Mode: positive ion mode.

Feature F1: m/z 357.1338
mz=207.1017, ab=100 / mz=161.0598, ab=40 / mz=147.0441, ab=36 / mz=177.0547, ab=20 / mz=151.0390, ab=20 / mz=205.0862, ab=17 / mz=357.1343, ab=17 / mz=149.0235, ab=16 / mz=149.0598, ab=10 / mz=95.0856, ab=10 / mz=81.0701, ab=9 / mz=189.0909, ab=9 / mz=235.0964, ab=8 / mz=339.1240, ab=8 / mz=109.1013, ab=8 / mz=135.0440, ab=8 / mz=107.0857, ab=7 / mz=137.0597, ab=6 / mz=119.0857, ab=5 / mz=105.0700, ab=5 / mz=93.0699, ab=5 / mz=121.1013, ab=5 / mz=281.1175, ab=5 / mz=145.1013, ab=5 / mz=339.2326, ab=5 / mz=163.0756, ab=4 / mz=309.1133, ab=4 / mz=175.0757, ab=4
Composition C20H21O6+; not identified further. tR 5.0 min.
Annotated peaks: 357.1343: C20H21O6+ (precursor); 281.1175: C18H17O3+; 235.0964: C13H15O4+; 207.1017: C12H15O3+; 205.0862: C12H13O3+; 189.0909: C12H13O2+; 177.0547: C10H9O3+; 175.0757: C11H11O2+; 163.0756: C10H11O2+; 161.0598: C10H9O2+; 151.0390: C8H7O3+; 149.0598: C9H9O2+; 149.0235: C8H5O3+; 147.0441: C9H7O2+; 137.0597: C8H9O2+; 135.0440: C8H7O2+; 119.0857: C9H11+; 109.1013: C8H13+; 107.0857: C8H11+; 105.0700: C8H9+; 95.0856: C7H11+; 93.0699: C7H9+; 81.0701: C6H9+

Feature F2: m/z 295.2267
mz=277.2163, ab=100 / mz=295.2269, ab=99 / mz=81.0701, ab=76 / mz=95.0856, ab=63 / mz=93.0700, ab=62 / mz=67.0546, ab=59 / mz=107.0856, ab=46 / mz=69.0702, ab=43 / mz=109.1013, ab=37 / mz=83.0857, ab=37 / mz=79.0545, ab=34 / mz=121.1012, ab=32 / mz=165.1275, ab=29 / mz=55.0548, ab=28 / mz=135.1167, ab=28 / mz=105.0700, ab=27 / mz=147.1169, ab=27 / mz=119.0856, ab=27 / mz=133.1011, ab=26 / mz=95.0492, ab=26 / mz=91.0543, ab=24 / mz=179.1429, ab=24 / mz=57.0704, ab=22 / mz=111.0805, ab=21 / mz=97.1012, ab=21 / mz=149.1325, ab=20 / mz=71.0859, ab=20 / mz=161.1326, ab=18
Composition C18H31O3+; not identified further. tR 5.7 min.
Annotated peaks: 295.2269: C18H31O3+ (precursor); 277.2163: C18H29O2+; 179.1429: C12H19O+; 165.1275: C11H17O+; 161.1326: C12H17+; 149.1325: C11H17+; 119.0856: C9H11+; 111.0805: C7H11O+; 109.1013: C8H13+; 107.0856: C8H11+; 105.0700: C8H9+; 97.1012: C7H13+; 95.0856: C7H11+; 95.0492: C6H7O+; 93.0700: C7H9+; 91.0543: C7H7+; 83.0857: C6H11+; 81.0701: C6H9+; 79.0545: C6H7+; 71.0859: C5H11+; 69.0702: C5H9+; 67.0546: C5H7+; 57.0704: C4H9+; 55.0548: C4H7+

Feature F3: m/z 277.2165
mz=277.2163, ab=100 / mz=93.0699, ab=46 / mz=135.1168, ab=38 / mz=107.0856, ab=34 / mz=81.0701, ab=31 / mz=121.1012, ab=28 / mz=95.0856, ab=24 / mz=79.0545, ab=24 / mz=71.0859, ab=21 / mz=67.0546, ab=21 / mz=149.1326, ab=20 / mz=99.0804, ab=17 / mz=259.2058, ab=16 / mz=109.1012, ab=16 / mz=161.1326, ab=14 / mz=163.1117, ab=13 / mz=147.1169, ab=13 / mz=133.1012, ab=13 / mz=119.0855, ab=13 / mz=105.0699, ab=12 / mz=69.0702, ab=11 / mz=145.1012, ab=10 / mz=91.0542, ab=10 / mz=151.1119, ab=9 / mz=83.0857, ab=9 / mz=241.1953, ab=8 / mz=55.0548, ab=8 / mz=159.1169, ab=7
Composition C18H29O2+; not identified further. tR 6.3 min.
Annotated peaks: 277.2163: C18H29O2+ (precursor); 259.2058: C18H27O+; 241.1953: C18H25+; 163.1117: C11H15O+; 161.1326: C12H17+; 159.1169: C12H15+; 151.1119: C10H15O+; 149.1326: C11H17+; 119.0855: C9H11+; 109.1012: C8H13+; 107.0856: C8H11+; 105.0699: C8H9+; 99.0804: C6H11O+; 95.0856: C7H11+; 93.0699: C7H9+; 91.0542: C7H7+; 83.0857: C6H11+; 81.0701: C6H9+; 79.0545: C6H7+; 71.0859: C5H11+; 69.0702: C5H9+; 67.0546: C5H7+; 55.0548: C4H7+

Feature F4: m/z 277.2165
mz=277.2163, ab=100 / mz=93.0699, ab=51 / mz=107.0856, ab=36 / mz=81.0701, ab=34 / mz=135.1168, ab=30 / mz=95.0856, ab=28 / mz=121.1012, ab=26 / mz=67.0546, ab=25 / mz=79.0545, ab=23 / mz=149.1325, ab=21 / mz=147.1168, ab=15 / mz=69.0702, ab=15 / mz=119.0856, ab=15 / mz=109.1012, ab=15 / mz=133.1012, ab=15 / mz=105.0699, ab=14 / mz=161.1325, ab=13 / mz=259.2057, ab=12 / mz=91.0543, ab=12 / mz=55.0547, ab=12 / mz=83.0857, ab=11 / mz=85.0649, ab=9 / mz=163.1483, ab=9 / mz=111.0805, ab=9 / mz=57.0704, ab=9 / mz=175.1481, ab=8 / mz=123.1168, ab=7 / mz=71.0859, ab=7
Composition C18H29O2+; not identified further. tR 5.7 min.
Annotated peaks: 277.2163: C18H29O2+ (precursor); 259.2057: C18H27O+; 175.1481: C13H19+; 163.1483: C12H19+; 161.1325: C12H17+; 149.1325: C11H17+; 123.1168: C9H15+; 119.0856: C9H11+; 111.0805: C7H11O+; 109.1012: C8H13+; 107.0856: C8H11+; 105.0699: C8H9+; 95.0856: C7H11+; 93.0699: C7H9+; 91.0543: C7H7+; 85.0649: C5H9O+; 83.0857: C6H11+; 81.0701: C6H9+; 79.0545: C6H7+; 71.0859: C5H11+; 69.0702: C5H9+; 67.0546: C5H7+; 57.0704: C4H9+; 55.0547: C4H7+

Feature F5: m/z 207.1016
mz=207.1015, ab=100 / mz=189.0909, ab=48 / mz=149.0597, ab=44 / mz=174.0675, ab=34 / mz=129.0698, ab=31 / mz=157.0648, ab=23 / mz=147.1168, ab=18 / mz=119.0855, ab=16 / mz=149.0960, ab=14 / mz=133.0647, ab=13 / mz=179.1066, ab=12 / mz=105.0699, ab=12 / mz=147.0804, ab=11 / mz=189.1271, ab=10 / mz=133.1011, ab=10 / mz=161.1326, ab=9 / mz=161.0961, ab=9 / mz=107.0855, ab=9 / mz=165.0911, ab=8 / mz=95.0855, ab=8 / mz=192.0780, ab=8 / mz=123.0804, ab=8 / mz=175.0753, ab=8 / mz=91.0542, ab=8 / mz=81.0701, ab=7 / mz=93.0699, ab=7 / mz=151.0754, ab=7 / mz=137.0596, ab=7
Composition C12H15O3+; not identified further. tR 4.0 min.
Annotated peaks: 207.1015: C12H15O3+ (precursor); 192.0780: C11H12O3+•; 189.0909: C12H13O2+; 179.1066: C11H15O2+; 175.0753: C11H11O2+; 174.0675: C11H10O2+•; 165.0911: C10H13O2+; 161.0961: C11H13O+; 157.0648: C11H9O+; 151.0754: C9H11O2+; 149.0960: C10H13O+; 149.0597: C9H9O2+; 147.0804: C10H11O+; 137.0596: C8H9O2+; 133.0647: C9H9O+; 129.0698: C10H9+; 123.0804: C8H11O+; 119.0855: C9H11+; 107.0855: C8H11+; 105.0699: C8H9+; 95.0855: C7H11+; 93.0699: C7H9+; 91.0542: C7H7+; 81.0701: C6H9+

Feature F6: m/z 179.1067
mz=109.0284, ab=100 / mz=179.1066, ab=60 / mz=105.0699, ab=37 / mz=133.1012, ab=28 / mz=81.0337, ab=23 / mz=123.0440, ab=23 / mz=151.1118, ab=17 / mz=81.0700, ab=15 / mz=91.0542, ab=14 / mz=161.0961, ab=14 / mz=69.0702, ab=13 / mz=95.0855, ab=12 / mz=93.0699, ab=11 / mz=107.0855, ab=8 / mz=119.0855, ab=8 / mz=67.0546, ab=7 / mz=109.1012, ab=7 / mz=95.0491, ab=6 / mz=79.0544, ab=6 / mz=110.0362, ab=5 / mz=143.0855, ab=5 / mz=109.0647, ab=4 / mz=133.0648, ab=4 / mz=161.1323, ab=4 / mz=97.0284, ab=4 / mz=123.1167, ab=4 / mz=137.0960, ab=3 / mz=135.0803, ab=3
Composition C11H15O2+; not identified further. tR 4.1 min.
Annotated peaks: 179.1066: C11H15O2+ (precursor); 161.0961: C11H13O+; 151.1118: C10H15O+; 143.0855: C11H11+; 133.0648: C9H9O+; 123.0440: C7H7O2+; 119.0855: C9H11+; 109.1012: C8H13+; 109.0647: C7H9O+; 109.0284: C6H5O2+; 107.0855: C8H11+; 105.0699: C8H9+; 95.0855: C7H11+; 95.0491: C6H7O+; 93.0699: C7H9+; 91.0542: C7H7+; 81.0700: C6H9+; 81.0337: C5H5O+; 79.0544: C6H7+; 69.0702: C5H9+; 67.0546: C5H7+

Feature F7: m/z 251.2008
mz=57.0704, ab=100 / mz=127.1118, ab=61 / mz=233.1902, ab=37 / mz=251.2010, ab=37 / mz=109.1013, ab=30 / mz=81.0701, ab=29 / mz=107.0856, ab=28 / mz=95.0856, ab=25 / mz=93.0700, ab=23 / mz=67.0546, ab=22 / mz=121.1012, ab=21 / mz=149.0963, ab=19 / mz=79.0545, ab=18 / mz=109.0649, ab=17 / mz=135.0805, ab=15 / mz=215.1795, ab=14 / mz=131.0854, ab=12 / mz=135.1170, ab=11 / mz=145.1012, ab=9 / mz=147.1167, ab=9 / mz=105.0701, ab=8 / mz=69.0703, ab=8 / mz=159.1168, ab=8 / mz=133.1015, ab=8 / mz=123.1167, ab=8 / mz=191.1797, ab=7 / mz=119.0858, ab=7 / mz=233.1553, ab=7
Composition C16H27O2+; not identified further. tR 5.3 min.
Annotated peaks: 251.2010: C16H27O2+ (precursor); 233.1902: C16H25O+; 215.1795: C16H23+; 191.1797: C14H23+; 149.0963: C10H13O+; 135.0805: C9H11O+; 131.0854: C10H11+; 127.1118: C8H15O+; 123.1167: C9H15+; 119.0858: C9H11+; 109.1013: C8H13+; 109.0649: C7H9O+; 107.0856: C8H11+; 105.0701: C8H9+; 95.0856: C7H11+; 93.0700: C7H9+; 81.0701: C6H9+; 79.0545: C6H7+; 69.0703: C5H9+; 67.0546: C5H7+; 57.0704: C4H9+

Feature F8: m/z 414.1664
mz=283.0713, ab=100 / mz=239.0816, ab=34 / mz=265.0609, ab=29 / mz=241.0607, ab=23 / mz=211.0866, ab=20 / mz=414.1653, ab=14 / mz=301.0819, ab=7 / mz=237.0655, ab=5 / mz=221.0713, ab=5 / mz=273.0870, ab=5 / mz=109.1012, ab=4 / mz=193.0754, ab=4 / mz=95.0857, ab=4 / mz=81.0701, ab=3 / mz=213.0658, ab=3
C21H24N3O6+; most likely C21H23N3O6 as [M+H]+. No structure assigned. Class: Harmala alkaloids. tR 4.4 min.
Annotated peaks: 414.1653: C21H24N3O6+ (precursor); 301.0819: C15H13N2O5+; 283.0713: C15H11N2O4+; 273.0870: C14H13N2O4+; 265.0609: C15H9N2O3+; 241.0607: C13H9N2O3+; 239.0816: C14H11N2O2+; 237.0655: C14H9N2O2+; 221.0713: C14H9N2O+; 211.0866: C13H11N2O+; 109.1012: C8H13+
Chance of each structure for C21H23N3O6 [M+H]+: CC(C)CC(NC(=O)CC(O)c1nc(C(=O)O)cc2c1[nH]c1ccccc12)C(=O)O (in silico), p=15%; CCC(C)C(NC(=O)CC(O)c1nc(C(=O)O)cc2c1[nH]c1ccccc12)C(=O)O (in silico), p=3%; not listed, p=82%

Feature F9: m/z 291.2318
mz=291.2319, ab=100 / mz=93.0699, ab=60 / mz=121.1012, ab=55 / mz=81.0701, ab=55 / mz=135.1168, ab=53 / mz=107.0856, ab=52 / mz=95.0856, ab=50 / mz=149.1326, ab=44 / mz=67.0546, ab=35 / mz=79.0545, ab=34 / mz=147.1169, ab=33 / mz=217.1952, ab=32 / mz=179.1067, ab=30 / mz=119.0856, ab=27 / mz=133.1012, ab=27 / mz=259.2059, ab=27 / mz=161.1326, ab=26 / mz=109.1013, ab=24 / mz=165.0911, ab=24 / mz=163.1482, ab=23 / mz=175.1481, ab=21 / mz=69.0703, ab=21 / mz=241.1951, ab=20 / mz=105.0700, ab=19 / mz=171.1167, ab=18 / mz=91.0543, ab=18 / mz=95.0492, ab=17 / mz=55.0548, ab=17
Composition C19H31O2+; not identified further. Class: Fatty Acyls. tR 6.2 min.
Annotated peaks: 291.2319: C19H31O2+ (precursor); 259.2059: C18H27O+; 241.1951: C18H25+; 217.1952: C16H25+; 179.1067: C11H15O2+; 175.1481: C13H19+; 165.0911: C10H13O2+; 163.1482: C12H19+; 161.1326: C12H17+; 149.1326: C11H17+; 119.0856: C9H11+; 109.1013: C8H13+; 107.0856: C8H11+; 105.0700: C8H9+; 95.0856: C7H11+; 95.0492: C6H7O+; 93.0699: C7H9+; 91.0543: C7H7+; 81.0701: C6H9+; 79.0545: C6H7+; 69.0703: C5H9+; 67.0546: C5H7+; 55.0548: C4H7+

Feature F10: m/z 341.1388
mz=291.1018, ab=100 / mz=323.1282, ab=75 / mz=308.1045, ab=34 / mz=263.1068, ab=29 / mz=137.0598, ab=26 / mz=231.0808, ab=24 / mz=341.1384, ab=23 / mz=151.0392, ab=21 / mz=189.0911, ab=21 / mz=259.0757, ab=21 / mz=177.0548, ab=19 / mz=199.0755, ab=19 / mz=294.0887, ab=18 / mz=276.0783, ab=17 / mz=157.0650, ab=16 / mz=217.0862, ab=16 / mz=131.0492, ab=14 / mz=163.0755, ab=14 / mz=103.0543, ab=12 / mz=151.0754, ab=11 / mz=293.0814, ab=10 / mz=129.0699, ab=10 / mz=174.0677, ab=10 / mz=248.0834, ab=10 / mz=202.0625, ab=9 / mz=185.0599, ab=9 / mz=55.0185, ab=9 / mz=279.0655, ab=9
Composition C20H21O5+; not identified further. tR 5.1 min.
Annotated peaks: 341.1384: C20H21O5+ (precursor); 323.1282: C20H19O4+; 308.1045: C19H16O4+•; 294.0887: C18H14O4+•; 293.0814: C18H13O4+; 291.1018: C19H15O3+; 279.0655: C17H11O4+; 276.0783: C18H12O3+•; 263.1068: C18H15O2+; 259.0757: C18H11O2+; 231.0808: C17H11O+; 217.0862: C13H13O3+; 199.0755: C13H11O2+; 189.0911: C12H13O2+; 185.0599: C12H9O2+; 177.0548: C10H9O3+; 163.0755: C10H11O2+; 157.0650: C11H9O+; 151.0754: C9H11O2+; 151.0392: C8H7O3+; 137.0598: C8H9O2+; 131.0492: C9H7O+; 129.0699: C10H9+; 103.0543: C8H7+; 55.0185: C3H3O+

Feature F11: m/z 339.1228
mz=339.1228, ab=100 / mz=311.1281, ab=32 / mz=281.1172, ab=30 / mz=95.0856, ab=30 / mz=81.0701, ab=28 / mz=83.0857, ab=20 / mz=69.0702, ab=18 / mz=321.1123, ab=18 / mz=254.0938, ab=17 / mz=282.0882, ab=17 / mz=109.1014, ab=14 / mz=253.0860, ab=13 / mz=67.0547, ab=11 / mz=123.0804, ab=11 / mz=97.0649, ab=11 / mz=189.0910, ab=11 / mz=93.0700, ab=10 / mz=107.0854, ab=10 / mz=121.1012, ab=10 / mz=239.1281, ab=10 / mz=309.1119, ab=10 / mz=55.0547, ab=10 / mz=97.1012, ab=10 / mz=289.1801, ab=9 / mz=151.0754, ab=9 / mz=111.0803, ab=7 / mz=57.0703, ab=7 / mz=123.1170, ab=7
Best ion formula, uncertain: C20H19O5+. tR 6.1 min.
Annotated peaks: 339.1228: C20H19O5+ (precursor); 321.1123: C20H17O4+; 311.1281: C19H19O4+; 309.1119: C19H17O4+; 282.0882: C17H14O4+•; 281.1172: C18H17O3+; 254.0938: C16H14O3+•; 253.0860: C16H13O3+; 189.0910: C12H13O2+; 151.0754: C9H11O2+; 123.0804: C8H11O+; 111.0803: C7H11O+; 109.1014: C8H13+; 107.0854: C8H11+; 97.0649: C6H9O+; 95.0856: C7H11+; 93.0700: C7H9+; 83.0857: C6H11+; 81.0701: C6H9+; 69.0702: C5H9+; 67.0547: C5H7+; 57.0703: C4H9+; 55.0547: C4H7+

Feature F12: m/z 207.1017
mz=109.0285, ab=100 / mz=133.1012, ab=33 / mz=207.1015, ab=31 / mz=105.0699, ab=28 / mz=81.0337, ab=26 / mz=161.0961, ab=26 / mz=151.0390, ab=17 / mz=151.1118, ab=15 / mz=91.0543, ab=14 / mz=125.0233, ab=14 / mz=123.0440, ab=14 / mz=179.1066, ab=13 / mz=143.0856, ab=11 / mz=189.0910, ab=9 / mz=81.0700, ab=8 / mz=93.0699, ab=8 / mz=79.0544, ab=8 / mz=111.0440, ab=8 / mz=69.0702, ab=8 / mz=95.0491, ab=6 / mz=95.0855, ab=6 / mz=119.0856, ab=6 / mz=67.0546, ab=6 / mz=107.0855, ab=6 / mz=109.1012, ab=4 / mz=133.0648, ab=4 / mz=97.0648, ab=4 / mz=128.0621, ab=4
Composition C12H15O3+; not identified further. tR 5.0 min.
Annotated peaks: 207.1015: C12H15O3+ (precursor); 189.0910: C12H13O2+; 179.1066: C11H15O2+; 161.0961: C11H13O+; 151.1118: C10H15O+; 151.0390: C8H7O3+; 143.0856: C11H11+; 133.0648: C9H9O+; 125.0233: C6H5O3+; 123.0440: C7H7O2+; 119.0856: C9H11+; 111.0440: C6H7O2+; 109.1012: C8H13+; 109.0285: C6H5O2+; 107.0855: C8H11+; 105.0699: C8H9+; 95.0855: C7H11+; 95.0491: C6H7O+; 93.0699: C7H9+; 91.0543: C7H7+; 81.0700: C6H9+; 81.0337: C5H5O+; 79.0544: C6H7+; 69.0702: C5H9+; 67.0546: C5H7+

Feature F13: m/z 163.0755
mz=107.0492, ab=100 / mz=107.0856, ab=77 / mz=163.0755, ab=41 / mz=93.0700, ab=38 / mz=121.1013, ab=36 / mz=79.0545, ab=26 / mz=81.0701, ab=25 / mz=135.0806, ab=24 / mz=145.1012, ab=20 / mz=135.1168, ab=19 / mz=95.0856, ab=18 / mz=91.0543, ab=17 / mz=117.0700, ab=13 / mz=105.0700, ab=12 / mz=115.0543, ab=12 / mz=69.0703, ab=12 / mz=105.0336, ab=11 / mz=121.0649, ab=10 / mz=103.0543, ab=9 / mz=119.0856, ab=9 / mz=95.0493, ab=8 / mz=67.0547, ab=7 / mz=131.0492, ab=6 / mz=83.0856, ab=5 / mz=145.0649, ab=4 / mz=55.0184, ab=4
Composition C10H11O2+; not identified further. May be an in-source fragment. tR 5.4 min.
Annotated peaks: 163.0755: C10H11O2+ (precursor); 145.0649: C10H9O+; 135.0806: C9H11O+; 131.0492: C9H7O+; 121.0649: C8H9O+; 119.0856: C9H11+; 117.0700: C9H9+; 115.0543: C9H7+; 107.0856: C8H11+; 107.0492: C7H7O+; 105.0700: C8H9+; 105.0336: C7H5O+; 103.0543: C8H7+; 95.0493: C6H7O+; 93.0700: C7H9+; 91.0543: C7H7+; 81.0701: C6H9+; 79.0545: C6H7+; 67.0547: C5H7+

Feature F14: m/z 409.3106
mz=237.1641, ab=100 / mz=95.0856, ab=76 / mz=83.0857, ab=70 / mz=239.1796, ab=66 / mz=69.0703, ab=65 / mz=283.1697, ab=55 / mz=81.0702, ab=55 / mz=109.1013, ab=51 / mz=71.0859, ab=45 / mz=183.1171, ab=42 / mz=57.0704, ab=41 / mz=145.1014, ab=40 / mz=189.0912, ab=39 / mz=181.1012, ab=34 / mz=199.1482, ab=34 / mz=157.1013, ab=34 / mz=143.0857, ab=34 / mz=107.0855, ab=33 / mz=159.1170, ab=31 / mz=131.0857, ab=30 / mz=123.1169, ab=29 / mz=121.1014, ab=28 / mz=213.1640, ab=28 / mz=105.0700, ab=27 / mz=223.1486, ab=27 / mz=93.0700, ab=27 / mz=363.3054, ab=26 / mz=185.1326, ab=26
Not annotated. tR 5.4 min.

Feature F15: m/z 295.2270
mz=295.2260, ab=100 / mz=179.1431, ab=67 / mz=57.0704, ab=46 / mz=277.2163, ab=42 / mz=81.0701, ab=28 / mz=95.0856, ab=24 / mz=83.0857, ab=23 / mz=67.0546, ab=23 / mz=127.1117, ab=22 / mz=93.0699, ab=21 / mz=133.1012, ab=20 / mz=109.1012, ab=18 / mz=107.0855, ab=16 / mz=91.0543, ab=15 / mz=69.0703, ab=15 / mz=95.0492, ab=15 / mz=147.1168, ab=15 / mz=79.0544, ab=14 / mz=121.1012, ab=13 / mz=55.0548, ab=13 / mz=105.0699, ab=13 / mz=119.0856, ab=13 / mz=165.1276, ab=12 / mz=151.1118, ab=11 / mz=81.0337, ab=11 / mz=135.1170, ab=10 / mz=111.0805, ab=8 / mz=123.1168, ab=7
C18H31O3+; most likely C18H30O3 as [M+H]+. No structure assigned. tR 6.2 min.
Annotated peaks: 295.2260: C18H31O3+ (precursor); 277.2163: C18H29O2+; 179.1431: C12H19O+; 165.1276: C11H17O+; 151.1118: C10H15O+; 127.1117: C8H15O+; 123.1168: C9H15+; 119.0856: C9H11+; 111.0805: C7H11O+; 109.1012: C8H13+; 107.0855: C8H11+; 105.0699: C8H9+; 95.0856: C7H11+; 95.0492: C6H7O+; 93.0699: C7H9+; 91.0543: C7H7+; 83.0857: C6H11+; 81.0701: C6H9+; 81.0337: C5H5O+; 79.0544: C6H7+; 69.0703: C5H9+; 67.0546: C5H7+; 57.0704: C4H9+; 55.0548: C4H7+

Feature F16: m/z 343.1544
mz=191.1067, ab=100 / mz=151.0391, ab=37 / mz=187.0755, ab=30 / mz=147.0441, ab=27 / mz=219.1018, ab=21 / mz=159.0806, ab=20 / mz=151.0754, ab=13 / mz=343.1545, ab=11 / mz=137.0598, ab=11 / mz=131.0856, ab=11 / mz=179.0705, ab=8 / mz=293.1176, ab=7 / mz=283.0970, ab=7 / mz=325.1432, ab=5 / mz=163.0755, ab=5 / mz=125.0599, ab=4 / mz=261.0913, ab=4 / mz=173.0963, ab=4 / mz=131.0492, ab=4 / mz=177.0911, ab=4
C20H23O5+; most likely C20H22O5 as [M+H]+. No structure assigned. tR 5.4 min.
Annotated peaks: 343.1545: C20H23O5+ (precursor); 325.1432: C20H21O4+; 293.1176: C19H17O3+; 283.0970: C17H15O4+; 261.0913: C18H13O2+; 219.1018: C13H15O3+; 191.1067: C12H15O2+; 187.0755: C12H11O2+; 179.0705: C10H11O3+; 163.0755: C10H11O2+; 159.0806: C11H11O+; 151.0754: C9H11O2+; 151.0391: C8H7O3+; 147.0441: C9H7O2+; 137.0598: C8H9O2+; 131.0856: C10H11+; 125.0599: C7H9O2+
Chance of each structure: C=CCc1cc(OC)c(O)c(C(C)C(=O)c2ccc(O)c(OC)c2)c1 as [M+H]+ (in silico), p=13%; 2,5-bis(4-hydroxy-3-methoxyphenyl)-3,4-dimethyloxolan-3-ol, COc1cc(C2OC(c3ccc(O)c(OC)c3)C(C)(O)C2C)ccc1O as [M+H-H2O]+, p=3%; not listed, p=84%

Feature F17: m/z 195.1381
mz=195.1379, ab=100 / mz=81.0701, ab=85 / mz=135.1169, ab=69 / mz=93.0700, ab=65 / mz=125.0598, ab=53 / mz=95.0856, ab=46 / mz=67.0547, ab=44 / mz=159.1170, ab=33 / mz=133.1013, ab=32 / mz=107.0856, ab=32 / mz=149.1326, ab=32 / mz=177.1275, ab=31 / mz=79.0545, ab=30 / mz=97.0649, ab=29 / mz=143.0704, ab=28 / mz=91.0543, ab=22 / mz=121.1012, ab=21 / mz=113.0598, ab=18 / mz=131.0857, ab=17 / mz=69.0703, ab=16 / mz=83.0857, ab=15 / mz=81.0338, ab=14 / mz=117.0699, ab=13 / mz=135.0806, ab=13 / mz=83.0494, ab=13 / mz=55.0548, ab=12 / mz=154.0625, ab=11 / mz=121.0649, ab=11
Composition C12H19O2+; not identified further. tR 5.1 min.
Annotated peaks: 195.1379: C12H19O2+ (precursor); 177.1275: C12H17O+; 159.1170: C12H15+; 149.1326: C11H17+; 135.0806: C9H11O+; 131.0857: C10H11+; 125.0598: C7H9O2+; 121.0649: C8H9O+; 117.0699: C9H9+; 113.0598: C6H9O2+; 107.0856: C8H11+; 97.0649: C6H9O+; 95.0856: C7H11+; 93.0700: C7H9+; 91.0543: C7H7+; 83.0857: C6H11+; 83.0494: C5H7O+; 81.0701: C6H9+; 81.0338: C5H5O+; 79.0545: C6H7+; 69.0703: C5H9+; 67.0547: C5H7+; 55.0548: C4H7+

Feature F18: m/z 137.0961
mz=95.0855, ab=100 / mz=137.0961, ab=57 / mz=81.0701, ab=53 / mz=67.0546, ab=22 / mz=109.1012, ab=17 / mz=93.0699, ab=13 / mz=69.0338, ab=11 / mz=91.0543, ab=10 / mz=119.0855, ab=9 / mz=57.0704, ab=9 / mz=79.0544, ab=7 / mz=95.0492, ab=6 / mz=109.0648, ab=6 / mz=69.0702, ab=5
Composition C9H13O+; not identified further. tR 4.5 min.
Annotated peaks: 137.0961: C9H13O+ (precursor); 119.0855: C9H11+; 109.1012: C8H13+; 109.0648: C7H9O+; 95.0855: C7H11+; 95.0492: C6H7O+; 93.0699: C7H9+; 91.0543: C7H7+; 81.0701: C6H9+; 79.0544: C6H7+; 69.0702: C5H9+; 69.0338: C4H5O+; 67.0546: C5H7+; 57.0704: C4H9+

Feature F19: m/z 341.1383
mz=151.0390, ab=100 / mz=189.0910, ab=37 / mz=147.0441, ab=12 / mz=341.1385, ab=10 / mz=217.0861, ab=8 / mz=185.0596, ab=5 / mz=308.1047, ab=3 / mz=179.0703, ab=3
Composition C20H21O5+; not identified further. tR 6.0 min.
Annotated peaks: 341.1385: C20H21O5+ (precursor); 217.0861: C13H13O3+; 189.0910: C12H13O2+; 185.0596: C12H9O2+; 151.0390: C8H7O3+; 147.0441: C9H7O2+
Chance of each structure: COc1cc(C(=O)C(C)C(C)C(=O)c2ccc(O)c(OC)c2)ccc1O as [M+H-H2O]+, p=15%; COc1cc(C(=O)C2COC(c3ccc(O)c(OC)c3)C2C)ccc1O as [M+H-H2O]+, p=5%; alpha-guaiaconic acid, COc1cc(-c2oc(-c3ccc(O)c(OC)c3)c(C)c2C)ccc1O as [M+H]+, p=4%; not listed, p=76%

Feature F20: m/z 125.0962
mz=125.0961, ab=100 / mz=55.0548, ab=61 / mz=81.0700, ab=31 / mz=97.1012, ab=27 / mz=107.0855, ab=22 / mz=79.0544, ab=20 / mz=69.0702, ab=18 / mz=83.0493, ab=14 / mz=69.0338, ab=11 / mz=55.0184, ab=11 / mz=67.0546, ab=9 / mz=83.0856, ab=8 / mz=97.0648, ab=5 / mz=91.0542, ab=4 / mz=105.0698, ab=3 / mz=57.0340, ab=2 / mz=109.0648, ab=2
Composition C8H13O+; not identified further. tR 4.1 min.
Annotated peaks: 125.0961: C8H13O+ (precursor); 107.0855: C8H11+; 97.1012: C7H13+; 97.0648: C6H9O+; 91.0542: C7H7+; 83.0856: C6H11+; 83.0493: C5H7O+; 81.0700: C6H9+; 79.0544: C6H7+; 69.0702: C5H9+; 69.0338: C4H5O+; 67.0546: C5H7+; 55.0548: C4H7+; 55.0184: C3H3O+

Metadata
Source given for the study: environmental samples
Instrument: Q Exactive
Method: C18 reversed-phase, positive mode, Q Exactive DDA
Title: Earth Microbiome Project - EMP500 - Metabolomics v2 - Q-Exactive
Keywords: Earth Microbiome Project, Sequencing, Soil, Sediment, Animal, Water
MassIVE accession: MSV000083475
